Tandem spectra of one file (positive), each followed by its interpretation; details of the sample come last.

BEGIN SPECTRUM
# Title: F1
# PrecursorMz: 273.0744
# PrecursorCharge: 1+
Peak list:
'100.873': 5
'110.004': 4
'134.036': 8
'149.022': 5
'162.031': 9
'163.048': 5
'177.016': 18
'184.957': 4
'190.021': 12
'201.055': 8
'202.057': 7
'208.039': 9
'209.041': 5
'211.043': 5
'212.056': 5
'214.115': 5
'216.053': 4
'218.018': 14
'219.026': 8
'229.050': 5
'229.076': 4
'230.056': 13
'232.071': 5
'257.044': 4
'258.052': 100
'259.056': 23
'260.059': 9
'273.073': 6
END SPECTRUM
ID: Ion formula C15H13O5+; adduct and structure open. (p = 0.98). Retention 4.5 min.
Peak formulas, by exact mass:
- 257.044 C14H9O5+ (loss of CH4)
- 229.050 C13H9O4+ (loss of C2H4O)
- 201.055 C12H9O3+ (loss of C3H4O2)
- 149.022 C8H5O3+
Chance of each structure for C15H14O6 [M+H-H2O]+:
- Fonsecin, COc1cc(O)cc2cc3c(c(O)c12)C(=O)CC(C)(O)O3 0.30
- something else 0.70

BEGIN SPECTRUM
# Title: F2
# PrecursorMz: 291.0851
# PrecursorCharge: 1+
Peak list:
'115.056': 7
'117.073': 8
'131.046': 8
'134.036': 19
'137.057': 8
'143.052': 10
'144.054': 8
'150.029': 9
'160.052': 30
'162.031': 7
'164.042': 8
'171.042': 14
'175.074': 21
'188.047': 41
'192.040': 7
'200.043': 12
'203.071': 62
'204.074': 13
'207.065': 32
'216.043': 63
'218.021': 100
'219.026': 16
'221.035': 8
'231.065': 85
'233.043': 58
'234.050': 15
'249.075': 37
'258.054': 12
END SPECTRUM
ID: [M+H]+ of C15H14O6. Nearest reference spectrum Fonsecin, COc1cc(O)cc2cc3c(c(O)c12)C(=O)CC(C)(O)O3; the fit is partial, so an isomer is as likely. Class: Organoheterocyclic compounds > Naphthopyrans. Retention 4.1 min.
Peak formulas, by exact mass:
- 249.075 C13H13O5+ (loss of C2H2O)
- 233.043 C12H9O5+ (loss of C3H6O)
- 231.065 C13H11O4+ (loss of C2H4O2)
- 207.065 C11H11O4+ (loss of C4H4O2)
- 203.071 C12H11O3+ (loss of C3H4O3)
- 175.074 C11H11O2+
- 115.056 C9H7+

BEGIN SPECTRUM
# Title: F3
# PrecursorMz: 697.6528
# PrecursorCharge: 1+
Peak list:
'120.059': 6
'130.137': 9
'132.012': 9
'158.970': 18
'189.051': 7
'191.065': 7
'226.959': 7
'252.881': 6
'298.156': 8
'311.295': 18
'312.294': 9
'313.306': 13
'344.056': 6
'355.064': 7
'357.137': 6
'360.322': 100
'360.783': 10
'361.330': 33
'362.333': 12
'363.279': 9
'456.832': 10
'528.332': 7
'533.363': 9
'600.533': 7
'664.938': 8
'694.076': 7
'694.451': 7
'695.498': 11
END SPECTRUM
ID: Ion formula C44H86N2NaO2+; adduct and structure open. Another ion of the same compound would help confirm this. (p = 0.92). Retention 8.3 min.
Peak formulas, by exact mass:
- 360.322 C22H43NNaO+
- 311.295 C20H39O2+

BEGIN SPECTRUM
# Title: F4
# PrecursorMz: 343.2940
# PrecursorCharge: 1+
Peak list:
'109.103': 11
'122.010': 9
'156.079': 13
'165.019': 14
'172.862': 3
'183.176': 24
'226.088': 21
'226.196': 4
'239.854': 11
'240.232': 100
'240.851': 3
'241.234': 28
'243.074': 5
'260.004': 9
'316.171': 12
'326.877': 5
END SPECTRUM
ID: Ion formula C19H39N2O3+; adduct and structure open. Likely class: Carboxylic acids and derivatives. (p = 1.00). Retention 4.9 min.
Peak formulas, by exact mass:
- 240.232 C15H30NO+
- 183.176 C12H23O+
- 109.103 C8H13+

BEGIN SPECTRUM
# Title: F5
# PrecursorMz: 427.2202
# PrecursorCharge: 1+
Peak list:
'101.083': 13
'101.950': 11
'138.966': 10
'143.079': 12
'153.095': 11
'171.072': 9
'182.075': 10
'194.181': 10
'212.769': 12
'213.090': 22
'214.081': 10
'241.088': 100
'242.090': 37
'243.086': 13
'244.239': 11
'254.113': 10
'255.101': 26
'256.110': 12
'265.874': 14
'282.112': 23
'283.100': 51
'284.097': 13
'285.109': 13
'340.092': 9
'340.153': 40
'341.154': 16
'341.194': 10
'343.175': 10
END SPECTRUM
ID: [M+H]+ of C24H30N2O5; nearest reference Cc1coc2c(C)c3oc(=O)c(CCC(=O)NCCCN4CCOCC4)c(C)c3cc12, or a close isomer. Ambiguous: Cc1oc2cc3oc(=O)c(CCC(=O)NCCCN4CCOCC4)c(C)c3cc2c1C fits too. Compound class: Coumarins and derivatives. Retention 4.2 min.
Peak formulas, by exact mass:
- 340.153 C20H22NO4+ (loss of C4H9NO)
- 283.100 C17H15O4+
- 282.112 C17H16NO3+
- 241.088 C15H13O3+

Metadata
Instrument: maXis
Study design: Spectral library of NIH Natural Product Library compounds, each acquired as a single pure compound at 10 µM in methanol by LC-MS/MS. There is no biological comparison; the runs serve as reference spectra.
Run type: standard
Method: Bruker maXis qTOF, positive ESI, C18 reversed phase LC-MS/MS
Study: NIH Natural Products Library
